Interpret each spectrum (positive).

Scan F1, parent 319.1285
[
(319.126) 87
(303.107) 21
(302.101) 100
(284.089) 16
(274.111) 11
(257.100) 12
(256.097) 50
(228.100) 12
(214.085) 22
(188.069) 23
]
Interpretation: The ion is C16H19N2O5+. (p = 0.98). Retention time: 300 s.
Peak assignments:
- 302.101: C16H16NO5+ loss of NH3
- 284.089: C16H14NO4+ loss of H2O + NH3
- 256.097: C15H14NO3+ loss of CH5NO2
- 228.100: C14H14NO2+ loss of C2H5NO3
- 214.085: C13H12NO2+ loss of C3H7NO3
- 188.069: C11H10NO2+ loss of C5H9NO3

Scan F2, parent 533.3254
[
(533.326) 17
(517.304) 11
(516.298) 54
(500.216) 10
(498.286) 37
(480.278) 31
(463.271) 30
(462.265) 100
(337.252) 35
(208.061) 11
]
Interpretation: C26H45NO7S, [M+NH4]+: Taurocholic acid or an isomer (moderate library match). CC(CCC(O)=NCCS(=O)(=O)O)C1CCC2C3C(O)CC4CC(O)CCC4(C)C3CC(O)C12C. Retention time: 353 s.
Peak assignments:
- 533.326: precursor
- 516.298: C26H46NO7S+ loss of NH3
- 498.286: C26H44NO6S+ loss of H2O + NH3
- 480.278: C26H42NO5S+ loss of 2 H2O + NH3
- 462.265: C26H40NO4S+ loss of H9NO3
- 208.061: C7H14NO4S+

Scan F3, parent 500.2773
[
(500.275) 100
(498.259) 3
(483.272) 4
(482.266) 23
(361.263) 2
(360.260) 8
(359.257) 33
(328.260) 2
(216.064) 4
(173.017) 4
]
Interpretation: Lipid: LPE 20:5 (C25H42NO7P, [M+H]+). Retention time: 469 s.
Peak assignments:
- 500.275: precursor
- 483.272: C25H42NO6P+•
- 482.266: C25H41NO6P+ loss of H2O
- 359.257: C23H35O3+ loss of C2H8NO4P
- 328.260: C22H34NO+ loss of C3H9O6P
- 216.064: C12H10NO3+

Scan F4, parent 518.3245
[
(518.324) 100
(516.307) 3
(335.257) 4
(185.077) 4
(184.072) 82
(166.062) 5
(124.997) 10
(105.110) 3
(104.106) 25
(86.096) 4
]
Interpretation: Lipid: LPC 18:3 (C26H48NO7P, [M+H]+). Retention time: 472 s.
Peak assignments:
- 518.324: precursor
- 335.257: C21H35O3+ loss of C5H14NO4P
- 184.072: C5H15NO4P+
- 166.062: C5H13NO3P+
- 104.106: C5H14NO+
- 86.096: C5H12N+

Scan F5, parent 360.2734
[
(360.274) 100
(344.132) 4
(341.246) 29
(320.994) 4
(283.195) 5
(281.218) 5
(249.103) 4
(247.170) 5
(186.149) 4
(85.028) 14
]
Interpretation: acylcarnitine; CAR 12:0;O; C19H37NO5; [M+H]+. Retention time: 381 s.
Peak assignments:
- 360.274: precursor
- 85.028: C4H5O2+

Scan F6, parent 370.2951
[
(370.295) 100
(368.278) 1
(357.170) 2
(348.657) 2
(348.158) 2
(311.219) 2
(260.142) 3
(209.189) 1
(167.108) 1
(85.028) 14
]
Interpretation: The ion is C21H40NO4+. (p = 0.99). Retention time: 449 s.
Peak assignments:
- 370.295: precursor
- 311.219: C18H31O4+ loss of C3H9N
- 209.189: C14H25O+ loss of C7H15NO3
- 85.028: C4H5O2+

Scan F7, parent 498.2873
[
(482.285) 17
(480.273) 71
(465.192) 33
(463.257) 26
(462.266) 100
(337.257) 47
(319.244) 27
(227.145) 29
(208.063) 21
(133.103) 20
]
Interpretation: The ion is C26H44NO6S+. Likely class: Steroids and steroid derivatives. (p = 1.00). Retention time: 359 s.
Peak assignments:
- 480.273: C26H42NO5S+ loss of H2O
- 462.266: C26H40NO4S+ loss of 2 H2O
- 337.257: C17H37O6+ loss of C9H7NS
- 227.145: C13H23OS+
- 208.063: C7H14NO4S+
- 133.103: C7H17S+

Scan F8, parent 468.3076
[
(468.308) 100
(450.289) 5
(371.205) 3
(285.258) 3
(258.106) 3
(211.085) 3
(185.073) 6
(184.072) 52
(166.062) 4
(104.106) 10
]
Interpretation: Fragments are those of a lysophosphatidylcholine. Mass fits LPC 14:0, C22H46NO7P, as [M+H]+. Retention time: 463 s.
Peak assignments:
- 468.308: precursor
- 285.258: C21H33+ loss of CH14NO7P
- 184.072: C5H15NO4P+
- 166.062: C5H13NO3P+
- 104.106: C5H14NO+

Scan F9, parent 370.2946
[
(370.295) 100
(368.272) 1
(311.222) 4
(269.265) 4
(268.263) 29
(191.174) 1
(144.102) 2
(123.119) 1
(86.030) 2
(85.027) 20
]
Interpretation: acylcarnitine; CAR 14:1; C21H39NO4; [M+H]+. Retention time: 454 s.
Peak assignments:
- 370.295: precursor
- 311.222: C18H31O4+ loss of C3H9N
- 268.263: C17H34NO+ loss of C4H6O3
- 144.102: C7H14NO2+
- 85.027: C4H5O2+

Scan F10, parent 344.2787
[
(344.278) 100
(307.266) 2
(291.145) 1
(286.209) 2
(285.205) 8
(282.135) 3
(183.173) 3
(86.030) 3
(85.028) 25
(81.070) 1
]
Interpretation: The ion is C19H38NO4+. (p = 1.00). Retention time: 433 s.
Peak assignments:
- 344.278: precursor
- 285.205: C16H29O4+ loss of C3H9N
- 183.173: C12H23O+ loss of C7H15NO3
- 85.028: C4H5O2+
- 81.070: C6H9+

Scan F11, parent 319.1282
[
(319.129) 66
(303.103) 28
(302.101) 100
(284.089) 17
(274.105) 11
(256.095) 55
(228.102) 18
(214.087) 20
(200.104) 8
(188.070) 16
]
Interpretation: The ion is C16H19N2O5+. (p = 0.98). Retention time: 299 s.
Peak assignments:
- 319.129: precursor
- 302.101: C16H16NO5+ loss of NH3
- 284.089: C16H14NO4+ loss of H2O + NH3
- 274.105: C15H16NO4+ loss of CH3NO
- 256.095: C15H14NO3+ loss of CH5NO2
- 228.102: C14H14NO2+ loss of C2H5NO3
- 200.104: C13H14NO+ loss of C3H5NO4
- 188.070: C11H10NO2+ loss of C5H9NO3

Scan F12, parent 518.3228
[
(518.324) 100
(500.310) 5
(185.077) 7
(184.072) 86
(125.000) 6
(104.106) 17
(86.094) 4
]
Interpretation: [M+H]+ of LPC 18:3, C26H48NO7P (rule-based lipid annotation). Double-bond position and branching are not determined. Retention time: 472 s.
Peak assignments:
- 518.324: precursor
- 500.310: C26H47NO6P+ loss of H2O
- 184.072: C5H15NO4P+
- 125.000: C2H6O4P+
- 104.106: C5H14NO+

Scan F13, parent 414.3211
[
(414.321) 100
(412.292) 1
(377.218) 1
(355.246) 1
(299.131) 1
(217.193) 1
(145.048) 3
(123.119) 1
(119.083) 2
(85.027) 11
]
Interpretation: Level 3: CAR 16:1;O | C23H43NO5 | [M+H]+. Retention time: 446 s.
Peak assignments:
- 414.321: precursor
- 355.246: C20H35O5+ loss of C3H9N
- 217.193: C16H25+ loss of C7H19NO5
- 145.048: C6H9O4+
- 85.027: C4H5O2+

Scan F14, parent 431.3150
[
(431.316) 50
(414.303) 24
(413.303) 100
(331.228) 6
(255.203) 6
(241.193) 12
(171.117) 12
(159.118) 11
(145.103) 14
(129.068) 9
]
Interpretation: The ion is C27H43O4+. (p = 0.99). Retention time: 415 s.
Peak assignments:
- 431.316: precursor
- 413.303: C27H41O3+ loss of H2O
- 241.193: C18H25+ loss of C9H18O4
- 171.117: C13H15+
- 129.068: C10H9+

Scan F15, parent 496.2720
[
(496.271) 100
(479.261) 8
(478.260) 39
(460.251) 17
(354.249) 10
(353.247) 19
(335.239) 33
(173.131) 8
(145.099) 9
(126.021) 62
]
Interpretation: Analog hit: taurohyocholic acid | CC(CCC(=O)NCCS(=O)(=O)O)C1CCC2C3C(O)C(O)C4CC(O)CCC4(C)C3CCC12C | [M+H-H2O]+ | delta -2.0157 | -H2. Ion formula C26H42NO6S+. Treat the relationship as a lead only. Retention time: 337 s.
Peak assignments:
- 496.271: precursor
- 478.260: C26H40NO5S+ loss of H2O
- 460.251: C26H38NO4S+ loss of 2 H2O
- 173.131: C13H17+
- 126.021: C2H8NO3S+

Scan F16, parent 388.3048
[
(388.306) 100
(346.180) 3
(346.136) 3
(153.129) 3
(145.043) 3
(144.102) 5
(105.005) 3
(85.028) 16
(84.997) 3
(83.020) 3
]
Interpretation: acylcarnitine; CAR 14:0;O; C21H41NO5; [M+H]+. Only the carbons, unsaturation and extra oxygens of the chain are known. Retention time: 430 s.
Peak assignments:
- 388.306: precursor
- 85.028: C4H5O2+

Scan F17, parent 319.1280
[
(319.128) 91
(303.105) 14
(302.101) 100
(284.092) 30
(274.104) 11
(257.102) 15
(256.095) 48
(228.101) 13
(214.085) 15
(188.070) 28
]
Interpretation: The ion is C16H19N2O5+. (p = 0.98). Retention time: 308 s.
Peak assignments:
- 319.128: precursor
- 302.101: C16H16NO5+ loss of NH3
- 274.104: C15H16NO4+ loss of CH3NO
- 257.102: C15H15NO3+•
- 256.095: C15H14NO3+ loss of CH5NO2
- 228.101: C14H14NO2+ loss of C2H5NO3
- 214.085: C13H12NO2+ loss of C3H7NO3
- 188.070: C11H10NO2+ loss of C5H9NO3

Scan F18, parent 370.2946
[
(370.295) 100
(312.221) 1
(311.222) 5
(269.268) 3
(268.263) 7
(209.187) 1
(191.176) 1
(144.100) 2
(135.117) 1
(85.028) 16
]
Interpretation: CAR 14:1, C21H39NO4, [M+H]+; acylcarnitine by its class-specific fragments. Double-bond position and branching are not determined. Retention time: 455 s.
Peak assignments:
- 370.295: precursor
- 311.222: C18H31O4+ loss of C3H9N
- 268.263: C17H34NO+ loss of C4H6O3
- 209.187: C14H25O+ loss of C7H15NO3
- 144.100: C7H14NO2+
- 135.117: C10H15+
- 85.028: C4H5O2+

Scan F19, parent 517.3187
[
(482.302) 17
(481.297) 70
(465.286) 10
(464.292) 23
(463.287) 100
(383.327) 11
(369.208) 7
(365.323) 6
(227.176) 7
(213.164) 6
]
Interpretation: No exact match. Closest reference: 5beta-Cholestane-3alpha,7alpha,12alpha,26-tetrol, CC(CO)CCCC(C)C1CCC2C3C(O)CC4CC(O)CCC4(C)C3CC(O)C12C ([M+H]+ 437.3625), shifted by +79.9568 (+O3S). Formula C27H48O7S, [M+H]+. The link is tentative. Retention time: 443 s.
Peak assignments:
- 481.297: C27H45O5S+ loss of 2 H2O
- 463.287: C27H43O4S+ loss of 3 H2O
- 369.208: C20H33O4S+ loss of C7H16O3
- 365.323: C24H45S+ loss of C3H4O7
- 213.164: C16H21+

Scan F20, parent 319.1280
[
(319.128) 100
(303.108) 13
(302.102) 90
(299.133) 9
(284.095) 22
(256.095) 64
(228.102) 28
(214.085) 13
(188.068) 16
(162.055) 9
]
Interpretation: The ion is C16H19N2O5+. (p = 0.98). Retention time: 309 s.
Peak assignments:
- 319.128: precursor
- 302.102: C16H16NO5+ loss of NH3
- 256.095: C15H14NO3+ loss of CH5NO2
- 228.102: C14H14NO2+ loss of C2H5NO3
- 214.085: C13H12NO2+ loss of C3H7NO3
- 188.068: C11H10NO2+ loss of C5H9NO3

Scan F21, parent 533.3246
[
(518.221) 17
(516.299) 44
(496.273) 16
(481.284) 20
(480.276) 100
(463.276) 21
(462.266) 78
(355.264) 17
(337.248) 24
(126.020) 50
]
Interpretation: Ion C26H49N2O7S+, likely [M+NH4]+ of C26H45NO7S; structure open. (p = 0.98). Retention time: 321 s.
Chance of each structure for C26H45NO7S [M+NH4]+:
- taurohyocholic acid, CC(CCC(=O)NCCS(=O)(=O)O)C1CCC2C3C(O)C(O)C4CC(O)CCC4(C)C3CCC12C: 7%
- CC(CCC(=O)NCCS(=O)(=O)O)C1CCC2C3(O)CCC4CC(O)CCC4(C)C3CC(O)C12C: 5%
- none of these: 88%
Peak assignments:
- 516.299: C26H46NO7S+ loss of NH3
- 481.284: C26H43NO5S+•
- 480.276: C26H42NO5S+ loss of 2 H2O + NH3
- 462.266: C26H40NO4S+ loss of H9NO3
- 355.264: C21H39O2S+ loss of C5H10N2O5

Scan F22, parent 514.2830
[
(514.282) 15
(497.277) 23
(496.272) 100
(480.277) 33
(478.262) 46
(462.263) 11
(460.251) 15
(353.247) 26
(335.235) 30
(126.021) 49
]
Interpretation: The ion is C26H44NO7S+. (p = 0.99). Retention time: 329 s.
Peak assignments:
- 514.282: precursor
- 496.272: C26H42NO6S+ loss of H2O
- 478.262: C26H40NO5S+ loss of 2 H2O
- 460.251: C26H38NO4S+ loss of 3 H2O
- 335.235: C24H31O+ loss of C2H13NO6S
- 126.021: C2H8NO3S+

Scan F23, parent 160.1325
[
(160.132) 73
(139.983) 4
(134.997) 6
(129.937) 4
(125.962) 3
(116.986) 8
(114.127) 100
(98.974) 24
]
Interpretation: The ion is C8H18NO2+. (p = 1.00). Retention time: 218 s.
Peak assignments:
- 160.132: precursor
- 114.127: C7H16N+ loss of CH2O2

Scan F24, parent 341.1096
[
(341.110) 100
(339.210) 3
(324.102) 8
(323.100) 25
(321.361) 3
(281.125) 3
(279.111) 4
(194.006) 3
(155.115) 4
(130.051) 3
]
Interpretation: The ion is C16H18N2NaO5+. Another ion of the same compound would help confirm this. (p = 0.97). Retention time: 285 s.
Peak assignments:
- 341.110: precursor
- 323.100: C16H16N2NaO4+ loss of H2O
- 279.111: C15H16N2NaO2+ loss of CH2O3
- 130.051: C8H6N2+•

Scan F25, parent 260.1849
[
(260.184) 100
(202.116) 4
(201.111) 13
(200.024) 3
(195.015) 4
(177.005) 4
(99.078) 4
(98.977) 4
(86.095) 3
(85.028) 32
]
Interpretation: The ion is C13H26NO4+. (p = 0.99). Retention time: 251 s.
Peak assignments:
- 260.184: precursor
- 201.111: C10H17O4+ loss of C3H9N
- 86.095: C5H12N+ loss of C8H14O4
- 85.028: C4H5O2+ loss of C9H21NO2

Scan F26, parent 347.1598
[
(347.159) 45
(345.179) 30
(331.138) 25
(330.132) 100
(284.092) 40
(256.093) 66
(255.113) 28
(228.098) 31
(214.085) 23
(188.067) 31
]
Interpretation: Best ion formula, uncertain: C18H23N2O5+. (p = 0.80). Retention time: 365 s.
Peak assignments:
- 347.159: precursor
- 330.132: C18H20NO5+ loss of NH3
- 284.092: C16H14NO4+ loss of C2H9NO
- 256.093: C15H14NO3+ loss of C3H9NO2
- 255.113: C15H15N2O2+ loss of C3H8O3
- 228.098: C11H16O5+•
- 214.085: C13H12NO2+ loss of C5H11NO3

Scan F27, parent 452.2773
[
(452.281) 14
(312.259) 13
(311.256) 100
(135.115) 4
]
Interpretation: [M+H]+ of LPE 16:1, C21H42NO7P (rule-based lipid annotation). Retention time: 466 s.
Peak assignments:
- 311.256: C19H35O3+ loss of C2H8NO4P

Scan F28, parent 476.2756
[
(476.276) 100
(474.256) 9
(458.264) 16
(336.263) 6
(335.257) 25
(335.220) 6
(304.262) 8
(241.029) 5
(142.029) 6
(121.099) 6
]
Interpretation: Level 3: LPE 18:3 | C23H42NO7P | [M+H]+. Retention time: 470 s.
Peak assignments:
- 476.276: precursor
- 458.264: C23H41NO6P+ loss of H2O
- 335.257: C21H35O3+ loss of C2H8NO4P
- 335.220: C20H31O4+ loss of C3H12NO3P
- 304.262: C20H34NO+ loss of C3H9O6P
- 121.099: C9H13+

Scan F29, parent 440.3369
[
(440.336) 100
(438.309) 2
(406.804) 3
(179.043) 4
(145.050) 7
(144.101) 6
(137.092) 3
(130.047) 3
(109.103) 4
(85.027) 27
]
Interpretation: [M+H]+ of CAR 18:2;O, C25H45NO5 (rule-based lipid annotation). Retention time: 463 s.
Peak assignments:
- 440.336: precursor
- 145.050: C9H7NO+•
- 144.101: C7H14NO2+

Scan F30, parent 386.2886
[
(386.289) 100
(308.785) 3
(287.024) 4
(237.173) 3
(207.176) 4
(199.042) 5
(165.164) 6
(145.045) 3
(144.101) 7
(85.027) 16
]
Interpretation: CAR 14:1;O, C21H39NO5, [M+H]+; acylcarnitine by its class-specific fragments. The places of the oxygens and of any double bond are not determined. Retention time: 410 s.
Peak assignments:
- 386.289: precursor
- 165.164: C12H21+
- 144.101: C7H14NO2+

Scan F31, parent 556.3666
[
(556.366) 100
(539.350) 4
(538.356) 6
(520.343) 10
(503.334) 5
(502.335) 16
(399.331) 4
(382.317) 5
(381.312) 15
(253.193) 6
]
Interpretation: Ion C30H54NO6S+, likely [M+H]+ of C30H53NO6S; structure open. Likely class: Steroids and steroid derivatives. (p = 0.94). Retention time: 376 s.
Peak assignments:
- 556.366: precursor
- 538.356: C30H52NO5S+ loss of H2O
- 520.343: C30H50NO4S+ loss of 2 H2O
- 503.334: C27H51O6S+ loss of C3H3N
- 502.335: C30H48NO3S+ loss of 3 H2O
- 381.312: C27H41O+ loss of C3H13NO5S
- 253.193: C19H25+

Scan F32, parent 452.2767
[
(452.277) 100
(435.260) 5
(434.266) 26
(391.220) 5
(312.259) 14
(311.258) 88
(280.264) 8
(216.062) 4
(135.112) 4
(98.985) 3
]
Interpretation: lysophosphatidylethanolamine; LPE 16:1; C21H42NO7P; [M+H]+. Double-bond position and branching are not determined. Retention time: 471 s.
Peak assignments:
- 452.277: precursor
- 434.266: C21H41NO6P+ loss of H2O
- 391.220: C19H36O6P+ loss of C2H7NO
- 311.258: C19H35O3+ loss of C2H8NO4P
- 216.062: C5H15NO6P+

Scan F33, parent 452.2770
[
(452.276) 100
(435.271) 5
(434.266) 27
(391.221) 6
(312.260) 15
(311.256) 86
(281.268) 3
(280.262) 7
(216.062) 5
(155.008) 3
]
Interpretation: lysophosphatidylethanolamine; LPE 16:1; C21H42NO7P; [M+H]+. Retention time: 473 s.
Peak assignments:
- 452.276: precursor
- 434.266: C21H41NO6P+ loss of H2O
- 391.221: C19H36O6P+ loss of C2H7NO
- 311.256: C19H35O3+ loss of C2H8NO4P
- 280.262: C18H34NO+ loss of C3H9O6P
- 216.062: C5H15NO6P+

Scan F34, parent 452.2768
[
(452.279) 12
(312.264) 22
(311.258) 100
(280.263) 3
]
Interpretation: Lipid: LPE 16:1 (C21H42NO7P, [M+H]+). Retention time: 464 s.
Peak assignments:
- 452.279: precursor
- 311.258: C19H35O3+ loss of C2H8NO4P

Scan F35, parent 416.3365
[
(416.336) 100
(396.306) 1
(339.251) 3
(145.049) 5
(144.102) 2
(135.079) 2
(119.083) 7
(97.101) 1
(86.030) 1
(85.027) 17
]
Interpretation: Level 3: CAR 16:0;O | C23H45NO5 | [M+H]+. Retention time: 475 s.
Peak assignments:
- 416.336: precursor
- 339.251: C20H35O4+ loss of C3H11NO
- 145.049: C6H9O4+
- 135.079: C9H11O+
- 97.101: C7H13+
- 85.027: C4H5O2+

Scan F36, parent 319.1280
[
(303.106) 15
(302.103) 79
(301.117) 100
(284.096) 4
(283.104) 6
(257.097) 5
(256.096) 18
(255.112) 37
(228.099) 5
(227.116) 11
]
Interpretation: The ion is C16H19N2O5+. (p = 0.99). Retention time: 285 s.
Chance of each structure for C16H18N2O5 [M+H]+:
- C=CC1=C(C)C(=O)NC1(O)C=C1NC(=O)C(CCC(=O)O)=C1C: 18%
- C=CC1=C(C)C(O)(C=C2NC(=O)C(CCC(=O)O)=C2C)NC1=O: 7%
- C=CC1=C(C)C(=O)NC1=CC1(O)NC(=O)C(CCC(=O)O)=C1C: 6%
- C=CC1=C(C)C(=CC2(O)NC(=O)C(CCC(=O)O)=C2C)NC1=O: 4%
- none of these: 65%
Peak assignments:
- 301.117: C16H17N2O4+ loss of H2O
- 283.104: C16H15N2O3+ loss of 2 H2O
- 256.096: C15H14NO3+ loss of CH5NO2
- 255.112: C15H15N2O2+ loss of CH2O2 + H2O
- 228.099: C14H14NO2+ loss of C2H5NO3
- 227.116: C14H15N2O+ loss of C2H4O4

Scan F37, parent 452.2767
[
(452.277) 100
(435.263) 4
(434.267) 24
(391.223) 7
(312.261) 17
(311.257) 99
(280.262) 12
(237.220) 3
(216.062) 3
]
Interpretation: LPE 16:1, C21H42NO7P, [M+H]+; lysophosphatidylethanolamine by its class-specific fragments. Retention time: 472 s.
Peak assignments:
- 452.277: precursor
- 391.223: C19H36O6P+ loss of C2H7NO
- 311.257: C19H35O3+ loss of C2H8NO4P
- 280.262: C18H34NO+ loss of C3H9O6P

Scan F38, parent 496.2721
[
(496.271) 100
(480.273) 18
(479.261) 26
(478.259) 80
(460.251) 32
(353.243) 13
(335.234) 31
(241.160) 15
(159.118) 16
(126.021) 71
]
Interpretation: The ion is C26H42NO6S+. Likely class: Steroids and steroid derivatives. (p = 0.98). Retention time: 331 s.
Peak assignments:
- 496.271: precursor
- 478.259: C26H40NO5S+ loss of H2O
- 460.251: C26H38NO4S+ loss of 2 H2O
- 353.243: C24H33O2+ loss of C2H9NO4S
- 335.234: C24H31O+ loss of C2H11NO5S
- 241.160: C14H25OS+
- 159.118: C9H19S+
- 126.021: C2H8NO3S+

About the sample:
Sample origin: Mus musculus
Instrument: maXis
Sample metadata: health: autism spectrum disorder model
Project: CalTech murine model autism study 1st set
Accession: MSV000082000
